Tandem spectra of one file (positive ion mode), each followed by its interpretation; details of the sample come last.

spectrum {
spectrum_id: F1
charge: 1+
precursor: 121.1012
121.1010 [991](precursor)  105.0698 [46](C8H9+ (loss of CH4))  97.0076 [100]
93.0698 [999](C7H9+ (loss of C2H4))  91.0543 [69](C7H7+ (loss of C2H6))  79.0543 [787](C6H7+ (loss of C3H6))
67.0545 [339](C5H7+ (loss of C4H6))  55.0546 [43](C4H7+ (loss of C5H6))
}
Composition C9H13+; not identified further. RT 2.7 min.

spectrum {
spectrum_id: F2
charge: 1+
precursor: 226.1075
226.1075 [999](precursor)  208.0953 [43]  157.0608 [123]
127.0388 [49](C6H7O3+ (loss of C5H9NO))  126.0542 [214](C6H8NO2+ (loss of C5H8O2))  101.0598 [35](C5H9O2+ (loss of C6H7NO2))
90.9766 [39]  82.0654 [60](C5H8N+ (loss of C6H8O4))  55.0546 [32](C4H7+ (loss of C7H9NO4))
}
Composition C11H16NO4+; not identified further. RT 0.6 min.

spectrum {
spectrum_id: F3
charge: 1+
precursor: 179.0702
179.0703 [999](precursor)  161.0599 [117](C10H9O2+ (loss of H2O))  151.0753 [79](C9H11O2+ (loss of CO))
137.0590 [14](C8H9O2+ (loss of C2H2O))  133.0647 [28](C9H9O+ (loss of CH2O2))  123.0439 [289](C7H7O2+ (loss of C3H4O))
119.0495 [14](C8H7O+ (loss of C2H4O2))  94.0652 [12]  91.0541 [15](C7H7+ (loss of C3H4O3))
}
Ion C10H11O3+, likely [M+H]+ of C10H10O3; structure open. RT 2.2 min.
Candidates for C10H10O3 [M+H]+, with the chance of each: 5,6-dihydroxy-2-methyl-2,3-dihydroinden-1-one, CC1Cc2cc(O)c(O)cc2C1=O: 0.18; 3-(3,4-dihydroxyphenyl)-2-methylprop-2-enal, CC(C=O)=Cc1ccc(O)c(O)c1: 0.04; 6,7-dihydroxy-3,4-dihydro-2H-naphthalen-1-one, O=C1CCCc2cc(O)c(O)cc21: 0.03; none of these: 0.75

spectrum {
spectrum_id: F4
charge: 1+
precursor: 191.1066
191.1065 [999](precursor)  173.0962 [315](C12H13O+ (loss of H2O))  167.9779 [52]
163.1117 [946](C11H15O+ (loss of CO))  163.0747 [80](C10H11O2+ (loss of C2H4))  149.0957 [440](C10H13O+ (loss of C2H2O))
148.8105 [55]  148.1118 [76]  147.0808 [117](C10H11O+ (loss of C2H4O))
146.0600 [61]  145.1010 [837](C11H13+ (loss of CH2O2))  135.1168 [265](C10H15+ (loss of C2O2))
131.0854 [846](C10H11+ (loss of C2H4O2))  121.1014 [57](C9H13+ (loss of C3H2O2))  119.0857 [199](C9H11+ (loss of C3H4O2))
117.0699 [96](C9H9+ (loss of C3H6O2))  107.0858 [122](C8H11+ (loss of C4H4O2))  93.0699 [85](C7H9+ (loss of C5H6O2))
91.0544 [111](C7H7+ (loss of C5H8O2))  84.9362 [56]  79.0544 [56](C6H7+ (loss of C6H8O2))
67.0547 [244](C5H7+ (loss of C7H8O2))
}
Composition C12H15O2+; not identified further. RT 2.7 min.

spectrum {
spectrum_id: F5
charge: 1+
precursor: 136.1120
136.1119 [999](precursor)  121.0887 [59](C8H11N+•)  119.1565 [8]
119.0491 [53]  119.0351 [9]  118.0650 [18]
117.9593 [15]  110.0534 [8]  110.0348 [10]
109.0650 [11]  91.0542 [109](C7H7+ (loss of C2H7N))  90.9477 [10]
76.9332 [12]  72.9373 [10]  55.9347 [16]
52.8993 [6]
}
Composition C9H14N+; not identified further. RT 0.6 min.

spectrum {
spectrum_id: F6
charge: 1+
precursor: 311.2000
311.2017 [999](precursor)  293.1894 [95](C21H25O+ (loss of H2O))  269.1905 [243](C19H25O+ (loss of C2H2O))
241.1586 [84](C17H21O+ (loss of C4H6O))  190.1944 [61]  130.9357 [59]
85.0647 [406](C5H9O+)
}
Composition C21H27O2+; not identified further. RT 2.6 min.

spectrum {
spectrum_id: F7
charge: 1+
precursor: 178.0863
178.0868 [104](precursor)  132.0807 [999](C9H10N+ (loss of CH2O2))  119.0495 [90](C8H7O+ (loss of C2H5NO))
91.0545 [62](C7H7+ (loss of C3H5NO2))
}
Ion C10H12NO2+, likely [M+H]+ of C10H11NO2; structure open. RT 2.6 min.
Candidates for C10H11NO2 [M+H]+, with the chance of each: 1,2,3,4-Tetrahydroisoquinoline-3-carboxylic acid, O=C(O)C1Cc2ccccc2CN1: 0.12; O=C(O)C1NCCc2ccccc21: 0.03; none of these: 0.85

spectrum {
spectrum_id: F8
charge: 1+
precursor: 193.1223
193.1216 [183](precursor)  175.1114 [108](C12H15O+ (loss of H2O))  147.1167 [171](C11H15+ (loss of CH2O2))
135.0438 [282](C8H7O2+ (loss of C4H10))  133.1010 [999](C10H13+ (loss of C2H4O2))  131.0855 [57](C10H11+ (loss of C2H6O2))
105.0698 [98](C8H9+ (loss of C4H8O2))  91.0541 [82](C7H7+ (loss of C5H10O2))  58.0656 [115]
}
Composition C12H17O2+; not identified further. RT 2.6 min.

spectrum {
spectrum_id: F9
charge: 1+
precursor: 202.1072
202.1070 [999](precursor)  184.0966 [336](C9H14NO3+ (loss of H2O))  160.0966 [64](C7H14NO3+ (loss of C2H2O))
156.1382 [239]  142.0862 [352](C7H12NO2+ (loss of C2H4O2))  132.1020 [44](C6H14NO2+ (loss of C3H2O2))
124.0755 [293](C7H10NO+ (loss of C2H6O3))  116.0341 [214](C4H6NO3+ (loss of C5H10O))  113.0598 [35](C6H9O2+ (loss of C3H7NO2))
100.0394 [119](C4H6NO2+ (loss of C5H10O2))  98.0235 [277](C4H4NO2+ (loss of C5H12O2))  95.0489 [65](C6H7O+ (loss of C3H9NO3))
86.0964 [193](C5H12N+ (loss of C4H4O4))  85.0646 [37](C5H9O+ (loss of C4H7NO3))  73.0285 [73](C3H5O2+ (loss of C6H11NO2))
72.0446 [57](C3H6NO+ (loss of C6H10O3))  70.0653 [47](C4H8N+ (loss of C5H8O4))  69.0701 [49](C5H9+ (loss of C4H7NO4))
57.0703 [29](C4H9+ (loss of C5H7NO4))  55.0184 [26](C3H3O+ (loss of C6H13NO3))  55.0132 [26]
}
Composition C9H16NO4+; not identified further. RT 0.6 min.

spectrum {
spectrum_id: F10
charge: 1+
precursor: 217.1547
217.1551 [248](precursor)  200.1282 [413](C10H18NO3+ (loss of NH3))  199.1807 [55]
172.0961 [58](C8H14NO3+ (loss of C2H7N))  158.0811 [50](C7H12NO3+ (loss of C3H9N))  154.1223 [412](C9H16NO+ (loss of CH5NO2))
154.0860 [49](C8H12NO2+ (loss of C2H9NO))  147.1125 [224](C6H15N2O2+ (loss of C4H6O))  130.0864 [271](C6H12NO2+ (loss of C4H9NO))
129.1020 [382](C6H13N2O+ (loss of C4H8O2))  128.1069 [205](C7H14NO+ (loss of C3H7NO2))  98.0960 [51](C6H12N+ (loss of C4H9NO3))
84.0807 [999](C5H10N+ (loss of C5H11NO3))  72.0810 [517](C4H10N+ (loss of C6H11NO3))  70.0653 [169](C4H8N+ (loss of C6H13NO3))
}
Ion C10H21N2O3+, likely [M+H]+ of C10H20N2O3; structure open. Class: Carboxylic acids and derivatives. RT 0.4 min.

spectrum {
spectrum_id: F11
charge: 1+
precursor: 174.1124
174.1128 [289](precursor)  156.1018 [999](C8H14NO2+ (loss of H2O))  128.1071 [59](C7H14NO+ (loss of CH2O2))
112.0755 [278](C6H10NO+ (loss of C2H6O2))  101.0709 [46]  100.0759 [62](C5H10NO+ (loss of C3H6O2))
87.0555 [76]  86.0963 [78](C5H12N+ (loss of C3H4O3))  84.0809 [116](C5H10N+ (loss of C3H6O3))
70.0654 [51](C4H8N+ (loss of C4H8O3))
}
Ion C8H16NO3+, likely [M+H]+ of C8H15NO3; structure open. RT 0.5 min.

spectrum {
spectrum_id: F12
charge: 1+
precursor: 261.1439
261.1459 [118](precursor)  180.0654 [41]  148.0604 [215](C5H10NO4+ (loss of C6H11NO))
147.1123 [95](C6H15N2O2+ (loss of C5H6O3))  130.0861 [70](C6H12NO2+ (loss of C5H9NO3))  130.0498 [49](C5H8NO3+ (loss of C6H13NO2))
129.1022 [47](C6H13N2O+ (loss of C5H8O4))  86.0964 [999](C5H12N+ (loss of C6H9NO5))  85.0284 [70](C4H5O2+ (loss of C7H16N2O3))
84.0808 [491](C5H10N+ (loss of C6H11NO5))
}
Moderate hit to Leu-Glu, CC(C)CC(N)C(=O)NC(CCC(=O)O)C(=O)O; C11H20N2O5 as [M+H]+. The formula is firmer than the structure. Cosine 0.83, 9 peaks. RT 0.4 min.

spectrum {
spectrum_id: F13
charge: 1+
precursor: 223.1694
223.1693 [294](precursor)  205.1591 [159](C14H21O+ (loss of H2O))  187.1485 [50](C14H19+ (loss of 2 H2O))
177.0431 [47]  176.9808 [50]  163.1481 [339](C12H19+ (loss of C2H4O2))
159.1172 [42](C12H15+ (loss of C2H8O2))  123.1165 [273](C9H15+ (loss of C5H8O2))  121.1012 [183](C9H13+ (loss of C5H10O2))
109.1013 [375](C8H13+ (loss of C6H10O2))  107.0853 [388](C8H11+ (loss of C6H12O2))  95.0854 [999](C7H11+ (loss of C7H12O2))
93.0698 [69](C7H9+ (loss of C7H14O2))  81.0698 [318](C6H9+ (loss of C8H14O2))  67.0546 [69](C5H7+ (loss of C9H16O2))
}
Composition C14H23O2+; not identified further. RT 2.6 min.

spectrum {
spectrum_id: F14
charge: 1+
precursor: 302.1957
302.1960 [999](precursor)  296.1652 [49]  275.1918 [51]
266.1740 [329](C15H24NO3+ (loss of 2 H2O))  193.7799 [54]  184.1320 [117]
140.0705 [494](C7H10NO2+ (loss of C8H18O3))  112.0755 [564](C6H10NO+ (loss of C9H18O4))  101.0596 [184](C5H9O2+)
100.0755 [69](C5H10NO+)
}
Ion C15H28NO5+, likely [M+H]+ of C15H27NO5; structure open. RT 2.6 min.

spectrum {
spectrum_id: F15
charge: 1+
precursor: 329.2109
329.2113 [999](precursor)  311.1980 [125]  287.2003 [157](C19H27O2+ (loss of C2H2O))
269.1895 [272](C19H25O+ (loss of C2H4O2))  171.1166 [82](C13H15+ (loss of C8H14O3))  100.8643 [61]
86.0492 [59]  85.0649 [178](C5H9O+)  69.9651 [59]
58.9916 [60]
}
Composition C21H29O3+; not identified further. RT 2.6 min.
Candidates for C21H28O3 [M+H]+, with the chance of each: CC(=O)C1CCC2C3CC=C4CC(=O)CCC4(C)C3C(=O)CC12C: 0.16; 11-Ketoprogesterone, CC(=O)C1CCC2C3CCC4=CC(=O)CCC4(C)C3C(=O)CC12C: 0.16; CC(=O)OC1=CC2=CCC3C4CCC(=O)C4(C)CCC3C2(C)CC1: 0.11; CC(=O)C1CCC2C3C(O)=CC4=CC(=O)CCC4(C)C3CCC12C: 0.09; CC(=O)OC1=CCC2(C)C(=C1)CCC1C3CCC(=O)C3(C)CCC12: 0.07; none of these: 0.41

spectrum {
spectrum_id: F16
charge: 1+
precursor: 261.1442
261.1444 [132](precursor)  198.1124 [150](C10H16NO3+ (loss of CH5NO2))  132.1017 [655](C6H14NO2+ (loss of C5H7NO3))
130.0497 [119](C5H8NO3+ (loss of C6H13NO2))  87.0998 [41]  86.0964 [999](C5H12N+ (loss of C6H9NO5))
84.0443 [408](C4H6NO+ (loss of C7H15NO4))
}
Level 2: gamma-Glutamylleucine | C11H20N2O5 | [M+H]+ | CC(C)CC(N=C(O)CCC(N)C(=O)O)C(=O)O A positional isomer or stereoisomer could give the same spectrum. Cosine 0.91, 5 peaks. RT 1.0 min.

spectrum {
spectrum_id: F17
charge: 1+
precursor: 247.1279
247.1308 [143](precursor)  230.1033 [160]  228.1225 [280]
218.1393 [130]  201.1320 [201]  200.1278 [707]
184.0964 [225](C9H14NO3+ (loss of CH5NO2))  182.1182 [189]  156.1023 [69](C8H14NO2+ (loss of C2H5NO3))
147.1133 [50](C6H15N2O2+ (loss of C4H4O3))  131.0574 [278]  130.0499 [221](C5H8NO3+ (loss of C5H11NO2))
118.0861 [645](C5H12NO2+ (loss of C5H7NO3))  98.0966 [49](C6H12N+ (loss of C4H7NO5))  87.0316 [67]
86.0964 [317](C5H12N+ (loss of C5H7NO5))  84.0810 [58](C5H10N+ (loss of C5H9NO5))  84.0445 [370](C4H6NO+ (loss of C6H13NO4))
72.0810 [999](C4H10N+ (loss of C6H9NO5))  70.0654 [53](C4H8N+ (loss of C6H11NO5))
}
Ion C10H19N2O5+, likely [M+H]+ of C10H18N2O5; structure open. Class: Carboxylic acids and derivatives. RT 0.4 min.
Candidates for C10H18N2O5 [M+H]+, with the chance of each: gamma-glutamylvaline, CC(C)C(NC(=O)CCC(N)C(=O)O)C(=O)O: 0.44; 2-amino-5-[[(1S)-1-carboxybutyl]amino]-5-oxopentanoic acid, CCCC(NC(=O)CCC(N)C(=O)O)C(=O)O: 0.09; H-glu-val-oh, CC(C)C(NC(=O)C(N)CCC(=O)O)C(=O)O: 0.03; none of these: 0.44

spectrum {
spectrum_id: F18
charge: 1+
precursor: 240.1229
240.1229 [999](precursor)  181.0468 [77]  140.0701 [629](C7H10NO2+ (loss of C5H8O2))
101.0597 [229](C5H9O2+ (loss of C7H9NO2))  83.0490 [69](C5H7O+ (loss of C7H11NO3))  62.9940 [53]
55.0548 [88](C4H7+ (loss of C8H11NO4))
}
Composition C12H18NO4+; not identified further. RT 1.1 min.
Candidates for C12H17NO4 [M+H]+, with the chance of each: CCc1c(O)c(=O)ccn1CCCCC(=O)O (in silico): 0.17; none of these: 0.83

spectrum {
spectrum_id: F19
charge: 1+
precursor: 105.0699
105.0697 [999](precursor)  103.0540 [188]  97.0074 [13]
95.0490 [35]  79.0543 [242](C6H7+ (loss of C2H2))  53.0390 [59](C4H5+ (loss of C4H4))
}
Composition C8H9+; not identified further. RT 0.6 min.

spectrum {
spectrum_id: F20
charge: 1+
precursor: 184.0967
184.0964 [966](precursor)  166.0862 [188](C9H12NO2+ (loss of H2O))  166.0498 [590]
148.0392 [184]  142.0868 [213](C7H12NO2+ (loss of C2H2O))  125.0793 [41]
124.0756 [999](C7H10NO+ (loss of C2H4O2))  113.0595 [55](C6H9O2+ (loss of C3H5NO))  95.0490 [152](C6H7O+ (loss of C3H7NO2))
86.0964 [201](C5H12N+ (loss of C4H2O3))
}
Composition C9H14NO3+; not identified further. RT 0.5 min.

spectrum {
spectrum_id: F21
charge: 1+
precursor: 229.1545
229.1542 [999](precursor)  225.0334 [27]  194.0288 [26]
184.8130 [27]  184.0967 [54](C9H14NO3+ (loss of C2H7N))  183.1129 [51](C9H15N2O2+ (loss of C2H6O))
182.1169 [53](C10H16NO2+ (loss of CH5NO))  142.0862 [197](C7H12NO2+ (loss of C4H9NO))  100.0755 [126](C5H10NO+ (loss of C6H11NO2))
86.0964 [124](C5H12N+ (loss of C6H9NO3))  84.0811 [45](C5H10N+ (loss of C6H11NO3))  72.0810 [138](C4H10N+ (loss of C7H11NO3))
70.0654 [173](C4H8N+ (loss of C7H13NO3))  68.9965 [24](C3HO2+ (loss of C8H20N2O))  58.0658 [24](C3H8N+ (loss of C8H13NO3))
}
Composition C11H21N2O3+; not identified further. RT 0.4 min.

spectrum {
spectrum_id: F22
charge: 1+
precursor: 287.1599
287.1596 [613](precursor)  269.1497 [100](C13H21N2O4+ (loss of H2O))  257.0071 [67]
251.1396 [120](C13H19N2O3+ (loss of 2 H2O))  99.0550 [62](C4H7N2O+ (loss of C9H16O4))  85.0397 [999](C3H5N2O+)
}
Ion C13H23N2O5+, likely [M+H]+ of C13H22N2O5; structure open. RT 2.6 min.
Candidates for C13H22N2O5 [M+H]+, with the chance of each: O=C(O)CCCCCCCC(C(=O)O)C1CNC(=O)N1 (in silico): 0.13; none of these: 0.87

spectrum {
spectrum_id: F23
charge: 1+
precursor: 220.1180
220.1178 [252](precursor)  202.1071 [267](C9H16NO4+ (loss of H2O))  184.0967 [175](C9H14NO3+ (loss of 2 H2O))
142.0861 [70](C7H12NO2+ (loss of C2H6O3))  124.0757 [129](C7H10NO+ (loss of C2H8O4))  116.0340 [148](C4H6NO3+ (loss of C5H12O2))
103.0753 [95](C5H11O2+ (loss of C4H7NO3))  98.0235 [85](C4H4NO2+ (loss of C5H14O3))  95.0491 [50](C6H7O+ (loss of C3H11NO4))
90.0549 [999](C3H8NO2+ (loss of C6H10O3))  85.0647 [87](C5H9O+ (loss of C4H9NO4))  72.0446 [77](C3H6NO+ (loss of C6H12O4))
}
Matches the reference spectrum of pantothenic acid. Formula C9H17NO5, ion [M+H]+, structure CC(C)(CO)C(O)C(=O)NCCC(=O)O. RT 0.5 min.

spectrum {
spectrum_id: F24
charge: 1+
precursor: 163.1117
163.1116 [999](precursor)  145.1012 [135](C11H13+ (loss of H2O))  140.0293 [27]
139.9821 [97]  136.0754 [30]  135.1166 [370](C10H15+ (loss of CO))
122.0602 [65]  121.1012 [75](C9H13+ (loss of C2H2O))  119.0854 [261](C9H11+ (loss of C2H4O))
117.0695 [23](C9H9+ (loss of C2H6O))  116.9659 [19]  113.9641 [17]
108.0883 [15]  107.0854 [207](C8H11+ (loss of C3H4O))  105.0700 [24](C8H9+ (loss of C3H6O))
97.0652 [20](C6H9O+ (loss of C5H6))  93.0698 [205](C7H9+ (loss of C4H6O))  91.0542 [60](C7H7+ (loss of C4H8O))
81.0700 [76](C6H9+ (loss of C5H6O))  79.0543 [180](C6H7+ (loss of C5H8O))  67.0546 [50](C5H7+ (loss of C6H8O))
55.0183 [17](C3H3O+ (loss of C8H12))
}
Composition C11H15O+; not identified further. RT 2.7 min.

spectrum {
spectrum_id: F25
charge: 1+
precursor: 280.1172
280.1167 [419](precursor)  262.1075 [610](C14H16NO4+ (loss of H2O))  234.1124 [999](C13H16NO3+ (loss of CH2O2))
221.0180 [72]  216.1020 [230](C13H14NO2+ (loss of CH2O2 + H2O))  198.0913 [125](C13H12NO+ (loss of CH6O4))
176.0698 [69](C10H10NO2+ (loss of C4H8O3))  165.0694 [55](C13H9+ (loss of CH9NO5))  156.0809 [124](C11H10N+ (loss of C3H8O5))
144.0807 [89](C10H10N+ (loss of C4H8O5))  143.1175 [65]  132.0811 [216](C9H10N+ (loss of C5H8O5))
131.0581 [299]  130.0655 [86](C9H8N+ (loss of C5H10O5))  120.0806 [574](C8H10N+ (loss of C6H8O5))
118.9363 [50]  91.0545 [96](C7H7+ (loss of C7H11NO5))  87.0318 [77]
84.0807 [480](C5H10N+ (loss of C9H8O5))  70.0656 [63](C4H8N+)
}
Composition C14H18NO5+; not identified further. RT 0.5 min.

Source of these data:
Organism: Rattus
MS platform: Q Exactive
Preparation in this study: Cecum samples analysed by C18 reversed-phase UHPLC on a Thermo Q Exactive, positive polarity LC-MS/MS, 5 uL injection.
Material: cecum
Method: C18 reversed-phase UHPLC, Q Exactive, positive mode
Title: SEED - Rat Cecum
MassIVE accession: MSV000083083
